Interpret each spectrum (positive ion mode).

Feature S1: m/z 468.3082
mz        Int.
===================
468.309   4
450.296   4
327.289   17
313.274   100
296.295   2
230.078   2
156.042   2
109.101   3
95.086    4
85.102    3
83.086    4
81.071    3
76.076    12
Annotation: The ion is C22H47NO7P+. Class: Glycerophospholipids. Confidence 1.00. Eluted at 6.0 min.
Peaks: 76.076 C3H10NO+; 95.086 C7H11+; 313.274 C19H37O3+ (loss of C3H10NO4P); 327.289 C20H39O3+ (loss of C2H8NO4P); 468.309 C22H47NO7P+ precursor

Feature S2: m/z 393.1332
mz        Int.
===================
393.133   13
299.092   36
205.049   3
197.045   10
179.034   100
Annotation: The ion is C23H21O6+. Class: Diarylheptanoids. Confidence 1.00. Eluted at 5.1 min.
Peaks: 179.034 C9H7O4+; 197.045 C9H9O5+ (loss of C14H12O); 299.092 C17H15O5+ (loss of C6H6O); 393.133 C23H21O6+ precursor

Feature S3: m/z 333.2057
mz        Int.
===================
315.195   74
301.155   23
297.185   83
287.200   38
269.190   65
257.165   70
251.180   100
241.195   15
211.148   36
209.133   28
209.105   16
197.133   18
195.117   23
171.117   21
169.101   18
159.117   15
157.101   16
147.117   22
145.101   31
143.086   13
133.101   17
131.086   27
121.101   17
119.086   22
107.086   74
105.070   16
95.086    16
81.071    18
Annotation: Tentative: 9-hydroxy-7-(2-hydroxypropan-2-yl)-1,4a-dimethyl-2,3,4,9,10,10a-hexahydrophenanthrene-1-carboxylic acid (C20H28O4, [M+H]+), CC(C)(O)c1ccc2c(c1)C(O)CC1C(C)(C(=O)O)CCCC21C, or a close isomer. The spectrum does not separate it from 7beta,18-Dihydroxykaurenolide (C=C1CC23CC1CCC2C1(C)CCCC2(CO)C(=O)OC(C21)C3O). Compound class: Lipids and lipid-like molecules > Prenol lipids. Eluted at 4.1 min.
Peaks: 81.071 C6H9+; 95.086 C7H11+; 105.070 C8H9+; 107.086 C8H11+; 119.086 C9H11+; 121.101 C9H13+; 131.086 C10H11+; 133.101 C10H13+; 143.086 C11H11+ (loss of C9H18O4); 145.101 C11H13+ (loss of C9H16O4); 147.117 C11H15+ (loss of C9H14O4); 157.101 C12H13+ (loss of C8H16O4); 159.117 C12H15+ (loss of C8H14O4); 169.101 C13H13+ (loss of C7H16O4); 171.117 C13H15+ (loss of C7H14O4); 211.148 C16H19+ (loss of C4H10O4); 241.195 C18H25+ (loss of C2H4O4); 251.180 C19H23+ (loss of CH6O4); 269.190 C19H25O+ (loss of CH2O2 + H2O); 297.185 C20H25O2+ (loss of 2 H2O)

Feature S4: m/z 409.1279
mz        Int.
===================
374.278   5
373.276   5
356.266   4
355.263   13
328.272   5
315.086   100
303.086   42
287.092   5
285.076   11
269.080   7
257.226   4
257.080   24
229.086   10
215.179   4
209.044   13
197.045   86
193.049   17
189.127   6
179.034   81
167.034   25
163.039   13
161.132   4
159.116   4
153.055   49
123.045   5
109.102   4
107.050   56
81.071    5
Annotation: Ion C23H21O7+, likely [M+H]+ of C23H20O7; structure open. Class: Diarylheptanoids. Confidence 0.97. Eluted at 5.3 min.
Peaks: 81.071 C6H9+; 107.050 C7H7O+; 109.102 C8H13+; 123.045 C7H7O2+; 153.055 C8H9O3+; 159.116 C12H15+; 163.039 C9H7O3+; 167.034 C8H7O4+; 179.034 C9H7O4+; 193.049 C10H9O4+; 197.045 C9H9O5+; 209.044 C10H9O5+; 229.086 C14H13O3+ (loss of C9H8O4); 269.080 C16H13O4+ (loss of C7H8O3); 285.076 C16H13O5+ (loss of C7H8O2); 287.092 C16H15O5+ (loss of C7H6O2); 303.086 C16H15O6+ (loss of C7H6O); 315.086 C17H15O6+ (loss of C6H6O)

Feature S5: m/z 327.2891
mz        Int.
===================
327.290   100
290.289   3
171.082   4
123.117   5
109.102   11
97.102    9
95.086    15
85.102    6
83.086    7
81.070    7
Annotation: The ion is C20H39O3+. Confidence 1.00. Eluted at 6.1 min.
Peaks: 81.070 C6H9+; 83.086 C6H11+; 85.102 C6H13+; 95.086 C7H11+; 97.102 C7H13+; 109.102 C8H13+; 123.117 C9H15+; 327.290 C20H39O3+ precursor

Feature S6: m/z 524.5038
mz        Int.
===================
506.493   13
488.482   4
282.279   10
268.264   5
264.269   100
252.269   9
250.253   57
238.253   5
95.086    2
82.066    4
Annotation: Fragments are those of a ceramide. Mass fits Cer 33:1;O2, C33H65NO3, as [M+H]+. Eluted at 9.2 min.
Peaks: 82.066 C5H8N+; 238.253 C16H32N+; 250.253 C17H32N+; 252.269 C17H34N+; 264.269 C18H34N+; 268.264 C17H34NO+; 282.279 C18H36NO+; 506.493 C33H64NO2+ (loss of H2O)

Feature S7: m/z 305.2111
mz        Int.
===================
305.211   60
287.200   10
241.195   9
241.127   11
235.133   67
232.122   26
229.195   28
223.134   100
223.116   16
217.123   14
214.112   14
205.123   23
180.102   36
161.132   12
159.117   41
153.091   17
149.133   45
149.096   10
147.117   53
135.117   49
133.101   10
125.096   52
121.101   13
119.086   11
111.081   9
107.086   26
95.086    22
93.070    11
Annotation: The ion is C19H29O3+. Confidence 1.00. Eluted at 5.2 min.
Peaks: 93.070 C7H9+; 95.086 C7H11+; 107.086 C8H11+ (loss of C11H18O3); 111.081 C7H11O+ (loss of C12H18O2); 119.086 C9H11+ (loss of C10H18O3); 121.101 C9H13+ (loss of C10H16O3); 125.096 C8H13O+ (loss of C11H16O2); 133.101 C10H13+ (loss of C9H16O3); 135.117 C10H15+ (loss of C9H14O3); 147.117 C11H15+ (loss of C8H14O3); 149.096 C10H13O+ (loss of C9H16O2); 149.133 C11H17+ (loss of C8H12O3); 153.091 C9H13O2+ (loss of C10H16O); 159.117 C12H15+ (loss of C7H14O3); 161.132 C12H17+ (loss of C7H12O3); 205.123 C13H17O2+ (loss of C6H12O); 217.123 C14H17O2+ (loss of C5H12O); 223.134 C13H19O3+ (loss of C6H10); 229.195 C17H25+ (loss of C2H4O3); 235.133 C14H19O3+ (loss of C5H10); 241.195 C18H25+ (loss of CH2O2 + H2O); 287.200 C19H27O2+ (loss of H2O); 305.211 C19H29O3+ precursor

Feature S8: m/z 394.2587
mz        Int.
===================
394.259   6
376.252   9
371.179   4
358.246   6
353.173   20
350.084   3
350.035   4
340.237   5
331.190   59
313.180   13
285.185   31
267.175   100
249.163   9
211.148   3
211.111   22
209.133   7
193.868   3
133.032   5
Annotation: The ion is C22H36NO5+. Class: Prenol lipids. Confidence 0.96. Eluted at 4.4 min.
Peaks: 209.133 C16H17+ (loss of C6H19NO5); 211.111 C15H15O+ (loss of C7H21NO4); 249.163 C19H21+ (loss of C3H15NO5); 267.175 C19H23O+ (loss of C3H13NO4); 285.185 C19H25O2+ (loss of C3H11NO3); 313.180 C20H25O3+ (loss of C2H11NO2); 331.190 C20H27O4+ (loss of C2H9NO); 394.259 C22H36NO5+ precursor

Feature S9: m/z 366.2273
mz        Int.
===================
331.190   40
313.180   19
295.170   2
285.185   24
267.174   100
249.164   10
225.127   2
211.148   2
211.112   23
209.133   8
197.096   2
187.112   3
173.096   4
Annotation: Ion C20H32NO5+, likely [M+NH4]+ of C20H28O5; structure open. Class: Prenol lipids. Confidence 0.98. Eluted at 4.2 min.
Peaks: 173.096 C12H13O+ (loss of C8H19NO4); 249.164 C19H21+ (loss of CH11NO5); 267.174 C19H23O+ (loss of CH9NO4); 285.185 C19H25O2+ (loss of CH7NO3); 313.180 C20H25O3+ (loss of 2 H2O + NH3); 331.190 C20H27O4+ (loss of H2O + NH3)

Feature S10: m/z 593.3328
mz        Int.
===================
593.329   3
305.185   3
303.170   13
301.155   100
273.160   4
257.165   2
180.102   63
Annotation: The ion is C33H45N4O6+. Class: Tetrapyrroles and derivatives. Confidence 1.00. Eluted at 5.0 min.
Peaks: 180.102 C10H14NO2+; 273.160 C16H21N2O2+; 301.155 C17H21N2O3+; 303.170 C17H23N2O3+; 593.329 C33H45N4O6+ precursor

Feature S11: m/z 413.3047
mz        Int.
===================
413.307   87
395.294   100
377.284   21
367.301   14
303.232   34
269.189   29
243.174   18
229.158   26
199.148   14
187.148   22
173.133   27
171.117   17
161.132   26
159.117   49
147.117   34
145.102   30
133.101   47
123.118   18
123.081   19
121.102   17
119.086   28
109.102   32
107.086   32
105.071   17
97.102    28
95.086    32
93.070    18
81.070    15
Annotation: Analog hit: 3-Dehydrocholic acid | CC(CCC(=O)O)C1CCC2C3C(O)CC4CC(=O)CCC4(C)C3CC(O)C12C | [M+H-2H2O]+ | delta +42.0470 | +C3H6. Ion formula C27H41O3+. The scaffold is a hypothesis. Eluted at 6.0 min.
Peaks: 95.086 C7H11+; 105.071 C8H9+; 107.086 C8H11+; 109.102 C8H13+; 119.086 C9H11+; 121.102 C9H13+; 123.081 C8H11O+; 133.101 C10H13+; 145.102 C11H13+; 147.117 C11H15+; 159.117 C12H15+; 161.132 C12H17+; 171.117 C13H15+; 173.133 C13H17+; 187.148 C14H19+; 199.148 C15H19+; 229.158 C16H21O+ (loss of C11H20O2); 243.174 C17H23O+ (loss of C10H18O2); 303.232 C20H31O2+ (loss of C7H10O); 377.284 C27H37O+ (loss of 2 H2O); 395.294 C27H39O2+ (loss of H2O); 413.307 C27H41O3+ precursor

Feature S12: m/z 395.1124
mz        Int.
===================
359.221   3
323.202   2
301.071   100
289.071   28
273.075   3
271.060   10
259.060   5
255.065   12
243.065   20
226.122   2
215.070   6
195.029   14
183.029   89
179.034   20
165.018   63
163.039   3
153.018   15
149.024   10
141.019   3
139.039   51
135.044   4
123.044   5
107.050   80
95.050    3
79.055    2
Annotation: The ion is C22H19O7+. Class: Diarylheptanoids. Confidence 1.00. Eluted at 4.9 min.
Peaks: 107.050 C7H7O+; 123.044 C7H7O2+; 135.044 C8H7O2+; 139.039 C7H7O3+; 149.024 C8H5O3+; 153.018 C7H5O4+; 165.018 C8H5O4+; 179.034 C9H7O4+; 183.029 C8H7O5+; 195.029 C9H7O5+; 215.070 C13H11O3+ (loss of C9H8O4); 243.065 C14H11O4+ (loss of C8H8O3); 255.065 C15H11O4+ (loss of C7H8O3); 259.060 C14H11O5+ (loss of C8H8O2); 271.060 C15H11O5+ (loss of C7H8O2); 289.071 C15H13O6+ (loss of C7H6O); 301.071 C16H13O6+ (loss of C6H6O)

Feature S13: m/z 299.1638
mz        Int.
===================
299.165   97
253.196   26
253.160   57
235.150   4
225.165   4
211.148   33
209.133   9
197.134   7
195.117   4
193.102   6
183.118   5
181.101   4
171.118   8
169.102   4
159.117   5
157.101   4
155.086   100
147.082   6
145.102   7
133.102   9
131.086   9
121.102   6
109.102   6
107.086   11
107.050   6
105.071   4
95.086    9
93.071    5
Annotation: The ion is C19H23O3+. Confidence 1.00. Eluted at 4.9 min.
Peaks: 93.071 C7H9+; 95.086 C7H11+; 105.071 C8H9+ (loss of C11H14O3); 107.050 C7H7O+ (loss of C12H16O2); 107.086 C8H11+ (loss of C11H12O3); 109.102 C8H13+ (loss of C11H10O3); 121.102 C9H13+ (loss of C10H10O3); 131.086 C10H11+ (loss of C9H12O3); 133.102 C10H13+ (loss of C9H10O3); 145.102 C11H13+ (loss of C8H10O3); 147.082 C10H11O+ (loss of C9H12O2); 155.086 C12H11+ (loss of C7H12O3); 159.117 C12H15+ (loss of C7H8O3); 171.118 C13H15+ (loss of C6H8O3); 183.118 C14H15+ (loss of C5H8O3); 193.102 C15H13+ (loss of C4H10O3); 195.117 C15H15+ (loss of C4H8O3); 197.134 C15H17+ (loss of C4H6O3); 209.133 C16H17+ (loss of C3H6O3); 211.148 C16H19+ (loss of C3H4O3); 253.160 C18H21O+ (loss of CH2O2); 299.165 C19H23O3+ precursor

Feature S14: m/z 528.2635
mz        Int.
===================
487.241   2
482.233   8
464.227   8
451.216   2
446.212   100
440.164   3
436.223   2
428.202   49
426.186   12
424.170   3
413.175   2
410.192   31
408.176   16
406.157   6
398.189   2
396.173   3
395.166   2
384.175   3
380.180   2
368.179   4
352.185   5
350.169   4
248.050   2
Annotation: Unknown. Eluted at 5.8 min.

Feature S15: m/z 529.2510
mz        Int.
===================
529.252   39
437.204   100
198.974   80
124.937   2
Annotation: No annotation. Eluted at 8.0 min.

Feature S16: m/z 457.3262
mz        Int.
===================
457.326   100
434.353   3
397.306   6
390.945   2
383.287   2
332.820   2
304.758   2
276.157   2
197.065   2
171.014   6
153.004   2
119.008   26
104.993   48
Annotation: No confident match or formula. Eluted at 9.0 min.

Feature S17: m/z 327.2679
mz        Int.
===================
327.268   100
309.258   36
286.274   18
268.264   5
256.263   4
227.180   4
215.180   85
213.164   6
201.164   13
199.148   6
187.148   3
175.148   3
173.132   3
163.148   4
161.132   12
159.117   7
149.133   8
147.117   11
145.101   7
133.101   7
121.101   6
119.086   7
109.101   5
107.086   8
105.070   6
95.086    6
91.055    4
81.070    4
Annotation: The ion is C23H35O+. Class: Steroids and steroid derivatives. Confidence 1.00. Eluted at 5.3 min.
Peaks: 81.070 C6H9+; 91.055 C7H7+; 95.086 C7H11+; 105.070 C8H9+; 107.086 C8H11+; 109.101 C8H13+; 119.086 C9H11+; 121.101 C9H13+; 133.101 C10H13+ (loss of C13H22O); 145.101 C11H13+ (loss of C12H22O); 147.117 C11H15+ (loss of C12H20O); 149.133 C11H17+ (loss of C12H18O); 159.117 C12H15+ (loss of C11H20O); 161.132 C12H17+ (loss of C11H18O); 163.148 C12H19+ (loss of C11H16O); 175.148 C13H19+ (loss of C10H16O); 199.148 C15H19+ (loss of C8H16O); 201.164 C15H21+ (loss of C8H14O); 213.164 C16H21+ (loss of C7H14O); 215.180 C16H23+ (loss of C7H12O); 227.180 C17H23+ (loss of C6H12O); 309.258 C23H33+ (loss of H2O); 327.268 C23H35O+ precursor

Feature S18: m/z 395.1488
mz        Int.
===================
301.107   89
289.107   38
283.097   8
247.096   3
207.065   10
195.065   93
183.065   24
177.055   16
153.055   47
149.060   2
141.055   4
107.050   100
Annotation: The ion is C23H23O6+. Class: Diarylheptanoids. Confidence 1.00. Eluted at 5.7 min.
Peaks: 107.050 C7H7O+; 141.055 C7H9O3+; 153.055 C8H9O3+; 177.055 C10H9O3+; 183.065 C9H11O4+; 195.065 C10H11O4+; 207.065 C11H11O4+ (loss of C12H12O2); 283.097 C17H15O4+ (loss of C6H8O2); 289.107 C16H17O5+ (loss of C7H6O); 301.107 C17H17O5+ (loss of C6H6O)

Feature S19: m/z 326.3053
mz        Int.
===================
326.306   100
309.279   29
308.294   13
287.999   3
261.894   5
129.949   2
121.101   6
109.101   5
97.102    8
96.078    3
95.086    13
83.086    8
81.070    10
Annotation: The ion is C20H40NO2+. Class: Organonitrogen compounds. Confidence 1.00. Eluted at 7.0 min.
Peaks: 81.070 C6H9+; 83.086 C6H11+; 95.086 C7H11+; 97.102 C7H13+; 109.101 C8H13+; 121.101 C9H13+; 309.279 C20H37O2+ (loss of NH3); 326.306 C20H40NO2+ precursor

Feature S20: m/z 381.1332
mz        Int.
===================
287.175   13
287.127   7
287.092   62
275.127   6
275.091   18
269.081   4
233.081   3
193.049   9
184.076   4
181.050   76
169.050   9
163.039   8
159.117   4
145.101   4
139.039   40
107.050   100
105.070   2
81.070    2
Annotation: Ion C22H21O6+, likely [M+H]+ of C22H20O6; structure open. Class: Diarylheptanoids. Confidence 0.98. Eluted at 5.4 min.
Peaks: 107.050 C7H7O+; 139.039 C7H7O3+; 163.039 C9H7O3+; 169.050 C8H9O4+; 181.050 C9H9O4+; 193.049 C10H9O4+ (loss of C12H12O2); 269.081 C16H13O4+ (loss of C6H8O2); 275.091 C15H15O5+ (loss of C7H6O); 287.092 C16H15O5+ (loss of C6H6O)
Chance of each structure for C22H20O6 [M+H]+: O=C(CCc1ccc(O)cc1)c1c(O)cc(O)c(Cc2ccccc2O)c1O (in silico), p=0.17; CC(=O)c1c(O)c(Cc2ccccc2O)c(O)c(Cc2ccccc2O)c1O, p=0.04; something else, p=0.79

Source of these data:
Sample origin: Mus musculus
Acquired on: Q Exactive
Material: feces
Health: healthy
Diet phase: returned to normal diet
Treatment: normal diet (control)
Method: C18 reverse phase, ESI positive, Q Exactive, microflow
Time: day 75
Extract: methanol-water (4:1)
Dataset: 09182020 Mouse diet study microflow
Accession: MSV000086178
